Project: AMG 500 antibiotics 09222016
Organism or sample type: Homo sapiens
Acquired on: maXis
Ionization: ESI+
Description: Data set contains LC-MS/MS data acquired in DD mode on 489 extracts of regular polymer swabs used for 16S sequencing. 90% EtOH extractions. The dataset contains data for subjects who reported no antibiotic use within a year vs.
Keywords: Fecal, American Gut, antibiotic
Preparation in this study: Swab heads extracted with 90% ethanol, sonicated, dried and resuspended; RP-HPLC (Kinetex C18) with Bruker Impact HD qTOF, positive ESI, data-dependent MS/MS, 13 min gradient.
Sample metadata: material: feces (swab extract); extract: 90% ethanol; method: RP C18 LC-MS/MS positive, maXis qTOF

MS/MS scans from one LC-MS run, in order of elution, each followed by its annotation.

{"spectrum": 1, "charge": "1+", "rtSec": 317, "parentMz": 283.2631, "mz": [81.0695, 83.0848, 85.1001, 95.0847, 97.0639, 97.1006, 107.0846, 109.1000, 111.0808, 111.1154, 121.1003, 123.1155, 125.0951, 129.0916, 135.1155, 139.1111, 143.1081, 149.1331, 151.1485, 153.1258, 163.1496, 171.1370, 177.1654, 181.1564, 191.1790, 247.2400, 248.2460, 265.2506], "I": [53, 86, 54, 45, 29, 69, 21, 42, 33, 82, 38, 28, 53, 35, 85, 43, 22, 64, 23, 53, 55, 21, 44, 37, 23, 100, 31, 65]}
Ion formula C18H35O2+; adduct and structure open. Confidence 1.00.
Peak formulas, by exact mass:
- 265.2506 = C18H33O+ (H2O lost)
- 247.2400 = C18H31+ (2 H2O lost)
- 171.1370 = C10H19O2+ (C8H16 lost)
- 153.1258 = C10H17O+ (C8H18O lost)
- 139.1111 = C9H15O+ (C9H20O lost)
- 135.1155 = C10H15+ (C8H20O2 lost)
- 125.0951 = C8H13O+ (C10H22O lost)
- 123.1155 = C9H15+ (C9H20O2 lost)
- 121.1003 = C9H13+ (C9H22O2 lost)
- 111.1154 = C8H15+ (C10H20O2 lost)
- 111.0808 = C7H11O+ (C11H24O lost)
- 109.1000 = C8H13+ (C10H22O2 lost)
- 107.0846 = C8H11+ (C10H24O2 lost)
- 97.1006 = C7H13+ (C11H22O2 lost)
- 97.0639 = C6H9O+ (C12H26O lost)
- 95.0847 = C7H11+ (C11H24O2 lost)
- 85.1001 = C6H13+ (C12H22O2 lost)
- 83.0848 = C6H11+
- 81.0695 = C6H9+

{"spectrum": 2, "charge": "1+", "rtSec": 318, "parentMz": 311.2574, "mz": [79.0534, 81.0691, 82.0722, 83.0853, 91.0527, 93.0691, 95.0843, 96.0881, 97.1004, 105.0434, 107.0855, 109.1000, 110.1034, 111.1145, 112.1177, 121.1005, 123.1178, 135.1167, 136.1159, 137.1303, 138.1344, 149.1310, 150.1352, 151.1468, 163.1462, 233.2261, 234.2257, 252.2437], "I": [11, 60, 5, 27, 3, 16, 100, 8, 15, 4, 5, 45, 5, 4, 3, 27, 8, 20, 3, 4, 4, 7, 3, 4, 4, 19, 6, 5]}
Ion formula C19H35O3+; adduct and structure open. Class: Fatty Acyls. Confidence 1.00.
Peak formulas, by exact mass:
- 233.2261 = C17H29+ (C2H6O3 lost)
- 163.1462 = C12H19+ (C7H16O3 lost)
- 149.1310 = C11H17+ (C8H18O3 lost)
- 135.1167 = C10H15+ (C9H20O3 lost)
- 121.1005 = C9H13+ (C10H22O3 lost)
- 109.1000 = C8H13+
- 107.0855 = C8H11+
- 97.1004 = C7H13+
- 95.0843 = C7H11+
- 93.0691 = C7H9+
- 83.0853 = C6H11+
- 81.0691 = C6H9+
- 79.0534 = C6H7+

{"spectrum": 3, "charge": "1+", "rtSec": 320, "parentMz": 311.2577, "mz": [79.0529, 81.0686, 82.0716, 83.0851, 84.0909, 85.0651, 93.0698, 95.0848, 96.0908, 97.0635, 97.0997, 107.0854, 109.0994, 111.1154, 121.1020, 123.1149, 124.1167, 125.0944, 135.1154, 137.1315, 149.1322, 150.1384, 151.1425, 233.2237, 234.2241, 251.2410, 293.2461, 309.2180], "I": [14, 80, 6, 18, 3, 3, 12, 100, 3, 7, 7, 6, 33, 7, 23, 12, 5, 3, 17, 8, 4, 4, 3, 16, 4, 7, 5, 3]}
Ion formula C19H35O3+; adduct and structure open. Class: Fatty Acyls. Confidence 1.00.
Peak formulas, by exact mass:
- 293.2461 = C19H33O2+ (H2O lost)
- 149.1322 = C11H17+ (C8H18O3 lost)
- 137.1315 = C10H17+ (C9H18O3 lost)
- 135.1154 = C10H15+ (C9H20O3 lost)
- 111.1154 = C8H15+
- 107.0854 = C8H11+
- 97.0997 = C7H13+
- 97.0635 = C6H9O+
- 95.0848 = C7H11+
- 93.0698 = C7H9+
- 83.0851 = C6H11+
- 81.0686 = C6H9+
- 79.0529 = C6H7+

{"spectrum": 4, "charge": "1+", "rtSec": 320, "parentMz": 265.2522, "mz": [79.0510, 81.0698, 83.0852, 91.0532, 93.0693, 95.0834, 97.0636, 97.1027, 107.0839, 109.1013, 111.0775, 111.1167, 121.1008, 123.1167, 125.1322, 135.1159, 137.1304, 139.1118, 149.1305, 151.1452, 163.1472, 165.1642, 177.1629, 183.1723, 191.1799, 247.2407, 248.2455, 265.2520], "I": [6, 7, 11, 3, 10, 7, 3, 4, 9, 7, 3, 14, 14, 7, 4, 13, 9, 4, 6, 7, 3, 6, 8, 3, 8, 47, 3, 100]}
Ion formula C18H33O+; adduct and structure open. Class: Fatty Acyls. Confidence 1.00.
Peak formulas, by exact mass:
- 265.2520 = C18H33O+ precursor
- 247.2407 = C18H31+ (H2O lost)
- 177.1629 = C13H21+ (C5H12O lost)
- 163.1472 = C12H19+ (C6H14O lost)
- 139.1118 = C9H15O+ (C9H18 lost)
- 135.1159 = C10H15+ (C8H18O lost)
- 125.1322 = C9H17+ (C9H16O lost)
- 123.1167 = C9H15+ (C9H18O lost)
- 121.1008 = C9H13+ (C9H20O lost)
- 111.1167 = C8H15+ (C10H18O lost)
- 109.1013 = C8H13+ (C10H20O lost)
- 97.0636 = C6H9O+ (C12H24 lost)
- 93.0693 = C7H9+ (C11H24O lost)
- 91.0532 = C7H7+ (C11H26O lost)
- 83.0852 = C6H11+ (C12H22O lost)
- 81.0698 = C6H9+ (C12H24O lost)

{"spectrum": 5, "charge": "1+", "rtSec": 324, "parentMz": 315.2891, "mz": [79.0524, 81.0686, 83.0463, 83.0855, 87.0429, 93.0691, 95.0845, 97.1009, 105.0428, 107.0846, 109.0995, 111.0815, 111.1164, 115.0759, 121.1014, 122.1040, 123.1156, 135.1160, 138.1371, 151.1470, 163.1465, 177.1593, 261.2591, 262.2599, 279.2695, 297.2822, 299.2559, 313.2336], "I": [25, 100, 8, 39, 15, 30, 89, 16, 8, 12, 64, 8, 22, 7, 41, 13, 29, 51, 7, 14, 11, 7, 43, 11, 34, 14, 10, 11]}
Ion C19H39O3+, likely [M+H]+ of C19H38O3; structure open. Confidence 0.92.
Peak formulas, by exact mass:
- 299.2559 = C18H35O3+ (CH4 lost)
- 163.1465 = C12H19+ (C7H20O3 lost)
- 151.1470 = C11H19+ (C8H20O3 lost)
- 135.1160 = C10H15+ (C9H24O3 lost)
- 123.1156 = C9H15+ (C10H24O3 lost)
- 121.1014 = C9H13+ (C10H26O3 lost)
- 111.1164 = C8H15+
- 107.0846 = C8H11+
- 97.1009 = C7H13+
- 95.0845 = C7H11+
- 93.0691 = C7H9+
- 87.0429 = C4H7O2+
- 83.0855 = C6H11+
- 81.0686 = C6H9+

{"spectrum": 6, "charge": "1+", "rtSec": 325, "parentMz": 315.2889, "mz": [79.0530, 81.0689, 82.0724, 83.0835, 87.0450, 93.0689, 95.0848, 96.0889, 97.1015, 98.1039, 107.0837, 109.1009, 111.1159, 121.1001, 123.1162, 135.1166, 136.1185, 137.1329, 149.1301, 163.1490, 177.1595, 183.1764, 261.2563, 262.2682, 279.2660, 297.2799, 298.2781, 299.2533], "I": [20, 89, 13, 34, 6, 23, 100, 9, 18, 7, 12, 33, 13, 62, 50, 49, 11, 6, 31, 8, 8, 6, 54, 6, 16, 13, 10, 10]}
Ion C19H39O3+, likely [M+H]+ of C19H38O3; structure open. Confidence 0.95.
Peak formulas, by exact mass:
- 279.2660 = C19H35O+ (2 H2O lost)
- 261.2563 = C19H33+ (3 H2O lost)
- 135.1166 = C10H15+ (C9H24O3 lost)
- 123.1162 = C9H15+ (C10H24O3 lost)
- 121.1001 = C9H13+ (C10H26O3 lost)
- 111.1159 = C8H15+
- 109.1009 = C8H13+
- 97.1015 = C7H13+
- 95.0848 = C7H11+
- 93.0689 = C7H9+
- 81.0689 = C6H9+
- 79.0530 = C6H7+

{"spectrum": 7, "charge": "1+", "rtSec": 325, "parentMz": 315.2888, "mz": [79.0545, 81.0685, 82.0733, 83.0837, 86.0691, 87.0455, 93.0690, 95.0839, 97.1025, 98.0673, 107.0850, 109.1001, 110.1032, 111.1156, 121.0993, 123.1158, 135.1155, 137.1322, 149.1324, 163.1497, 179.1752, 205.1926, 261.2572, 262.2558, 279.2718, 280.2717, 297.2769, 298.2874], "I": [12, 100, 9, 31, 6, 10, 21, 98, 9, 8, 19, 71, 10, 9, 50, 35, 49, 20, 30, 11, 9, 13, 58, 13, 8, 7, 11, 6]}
Ion C19H39O3+, likely [M+H]+ of C19H38O3; structure open. Confidence 0.92.
Peak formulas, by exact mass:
- 297.2769 = C19H37O2+ (H2O lost)
- 261.2572 = C19H33+ (3 H2O lost)
- 149.1324 = C11H17+ (C8H22O3 lost)
- 137.1322 = C10H17+ (C9H22O3 lost)
- 135.1155 = C10H15+ (C9H24O3 lost)
- 123.1158 = C9H15+ (C10H24O3 lost)
- 111.1156 = C8H15+
- 109.1001 = C8H13+
- 107.0850 = C8H11+
- 93.0690 = C7H9+
- 81.0685 = C6H9+
- 79.0545 = C6H7+

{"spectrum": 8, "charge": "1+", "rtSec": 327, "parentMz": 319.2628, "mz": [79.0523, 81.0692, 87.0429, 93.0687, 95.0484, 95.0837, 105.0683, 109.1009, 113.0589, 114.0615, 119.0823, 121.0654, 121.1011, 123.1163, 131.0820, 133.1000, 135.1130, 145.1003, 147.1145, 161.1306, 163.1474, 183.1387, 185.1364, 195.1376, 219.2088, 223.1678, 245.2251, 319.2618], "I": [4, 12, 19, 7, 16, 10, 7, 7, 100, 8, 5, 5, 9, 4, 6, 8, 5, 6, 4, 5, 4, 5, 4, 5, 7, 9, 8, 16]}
Ion formula C21H35O2+; adduct and structure open. Confidence 1.00.
Peak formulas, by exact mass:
- 319.2618 = C21H35O2+ precursor
- 245.2251 = C18H29+ (C3H6O2 lost)
- 223.1678 = C14H23O2+ (C7H12 lost)
- 219.2088 = C16H27+ (C5H8O2 lost)
- 195.1376 = C12H19O2+ (C9H16 lost)
- 163.1474 = C12H19+ (C9H16O2 lost)
- 145.1003 = C11H13+ (C10H22O2 lost)
- 133.1000 = C10H13+ (C11H22O2 lost)
- 121.1011 = C9H13+ (C12H22O2 lost)
- 113.0589 = C6H9O2+
- 109.1009 = C8H13+
- 105.0683 = C8H9+
- 95.0484 = C6H7O+
- 93.0687 = C7H9+
- 87.0429 = C4H7O2+
- 81.0692 = C6H9+

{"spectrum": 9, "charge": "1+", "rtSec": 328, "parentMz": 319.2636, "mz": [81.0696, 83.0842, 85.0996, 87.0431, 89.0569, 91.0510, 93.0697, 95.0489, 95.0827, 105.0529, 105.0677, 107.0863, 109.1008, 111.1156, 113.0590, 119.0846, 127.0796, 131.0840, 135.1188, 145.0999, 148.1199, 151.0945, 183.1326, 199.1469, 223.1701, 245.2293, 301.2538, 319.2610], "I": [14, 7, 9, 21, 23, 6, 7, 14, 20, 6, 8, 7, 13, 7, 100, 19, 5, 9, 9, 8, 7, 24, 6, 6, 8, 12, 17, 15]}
Ion formula C21H35O2+; adduct and structure open. Confidence 0.91.
Peak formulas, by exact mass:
- 319.2610 = C21H35O2+ precursor
- 145.0999 = C11H13+ (C10H22O2 lost)
- 131.0840 = C10H11+ (C11H24O2 lost)
- 119.0846 = C9H11+
- 113.0590 = C6H9O2+
- 111.1156 = C8H15+
- 109.1008 = C8H13+
- 95.0489 = C6H7O+
- 93.0697 = C7H9+
- 87.0431 = C4H7O2+
- 83.0842 = C6H11+
- 81.0696 = C6H9+
Structure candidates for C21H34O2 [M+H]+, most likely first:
- 3alpha-hydroxy-5alpha-pregnan-20-one, CC(=O)C1CCC2C3CCC4CC(O)CCC4(C)C3CCC12C (25%)
- 5alpha-pregnan-20beta-ol-3-one, CC(O)C1CCC2C3CCC4CC(=O)CCC4(C)C3CCC12C (9%)
- CC(=O)OC1CCC2C3CCC4CCCCC4(C)C3CCC12C (7%)
- something else (59%)

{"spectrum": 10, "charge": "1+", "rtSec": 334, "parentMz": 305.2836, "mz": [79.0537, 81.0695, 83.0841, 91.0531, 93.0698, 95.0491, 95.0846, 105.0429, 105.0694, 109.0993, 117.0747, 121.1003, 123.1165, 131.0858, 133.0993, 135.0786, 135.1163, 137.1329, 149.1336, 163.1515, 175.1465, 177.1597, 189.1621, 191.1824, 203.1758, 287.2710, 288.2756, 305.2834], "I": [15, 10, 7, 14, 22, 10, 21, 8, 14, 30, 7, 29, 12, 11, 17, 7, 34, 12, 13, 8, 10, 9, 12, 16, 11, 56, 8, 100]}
Ion formula C21H37O+; adduct and structure open. Confidence 0.99.
Peak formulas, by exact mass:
- 305.2834 = C21H37O+ precursor
- 287.2710 = C21H35+ (H2O lost)
- 189.1621 = C14H21+ (C7H16O lost)
- 175.1465 = C13H19+ (C8H18O lost)
- 135.1163 = C10H15+ (C11H22O lost)
- 123.1165 = C9H15+ (C12H22O lost)
- 121.1003 = C9H13+ (C12H24O lost)
- 105.0694 = C8H9+
- 95.0846 = C7H11+
- 95.0491 = C6H7O+
- 93.0698 = C7H9+
- 91.0531 = C7H7+
- 83.0841 = C6H11+
- 81.0695 = C6H9+
- 79.0537 = C6H7+

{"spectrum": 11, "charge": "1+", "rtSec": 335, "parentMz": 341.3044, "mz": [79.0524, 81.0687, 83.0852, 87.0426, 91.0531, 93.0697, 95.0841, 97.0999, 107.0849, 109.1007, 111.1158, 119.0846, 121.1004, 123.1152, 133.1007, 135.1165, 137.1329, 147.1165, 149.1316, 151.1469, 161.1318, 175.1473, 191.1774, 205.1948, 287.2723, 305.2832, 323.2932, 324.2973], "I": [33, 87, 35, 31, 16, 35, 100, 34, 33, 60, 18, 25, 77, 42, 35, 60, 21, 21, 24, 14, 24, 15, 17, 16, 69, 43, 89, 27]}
Ion C21H41O3+, likely [M+H]+ of C21H40O3; structure open. Confidence 0.98.
Peak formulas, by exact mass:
- 323.2932 = C21H39O2+ (H2O lost)
- 305.2832 = C21H37O+ (2 H2O lost)
- 287.2723 = C21H35+ (3 H2O lost)
- 175.1473 = C13H19+ (C8H22O3 lost)
- 161.1318 = C12H17+ (C9H24O3 lost)
- 151.1469 = C11H19+ (C10H22O3 lost)
- 149.1316 = C11H17+ (C10H24O3 lost)
- 147.1165 = C11H15+ (C10H26O3 lost)
- 135.1165 = C10H15+
- 133.1007 = C10H13+
- 123.1152 = C9H15+
- 121.1004 = C9H13+
- 119.0846 = C9H11+
- 111.1158 = C8H15+
- 109.1007 = C8H13+
- 107.0849 = C8H11+
- 97.0999 = C7H13+
- 95.0841 = C7H11+
- 93.0697 = C7H9+
- 91.0531 = C7H7+
- 87.0426 = C4H7O2+
- 83.0852 = C6H11+
- 81.0687 = C6H9+
Structure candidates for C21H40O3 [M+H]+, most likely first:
- henicosa-12,15-diene-1,2,4-triol, CCCCCC=CCC=CCCCCCCCC(O)CC(O)CO (27%)
- henicosa-12,15-diene-1,2,3-triol, CCCCCC=CCC=CCCCCCCCCC(O)C(O)CO (5%)
- something else (68%)

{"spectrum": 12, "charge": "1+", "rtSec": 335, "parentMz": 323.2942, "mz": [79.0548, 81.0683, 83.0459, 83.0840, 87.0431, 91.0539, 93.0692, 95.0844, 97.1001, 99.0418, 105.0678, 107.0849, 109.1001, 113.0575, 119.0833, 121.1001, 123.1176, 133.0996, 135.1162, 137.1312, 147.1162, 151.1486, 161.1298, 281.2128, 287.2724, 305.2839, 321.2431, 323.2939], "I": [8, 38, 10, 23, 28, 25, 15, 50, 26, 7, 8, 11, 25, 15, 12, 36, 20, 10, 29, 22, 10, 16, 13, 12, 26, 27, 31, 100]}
Ion formula C21H39O2+; adduct and structure open. Confidence 0.99.
Peak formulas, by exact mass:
- 323.2939 = C21H39O2+ precursor
- 287.2724 = C21H35+ (2 H2O lost)
- 147.1162 = C11H15+ (C10H24O2 lost)
- 137.1312 = C10H17+ (C11H22O2 lost)
- 135.1162 = C10H15+ (C11H24O2 lost)
- 133.0996 = C10H13+ (C11H26O2 lost)
- 121.1001 = C9H13+
- 109.1001 = C8H13+
- 107.0849 = C8H11+
- 97.1001 = C7H13+
- 95.0844 = C7H11+
- 93.0692 = C7H9+
- 91.0539 = C7H7+
- 87.0431 = C4H7O2+
